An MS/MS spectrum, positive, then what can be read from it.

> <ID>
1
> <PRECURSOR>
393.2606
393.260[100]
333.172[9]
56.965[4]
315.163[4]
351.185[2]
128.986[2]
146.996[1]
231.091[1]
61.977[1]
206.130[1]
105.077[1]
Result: No confident match or formula. CE 27.5.

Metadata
Source given for the study: Zea mays
MS platform: Q Exactive
Dataset: Reference metabolome of Zea mays, several tissues, redundant spectra removed
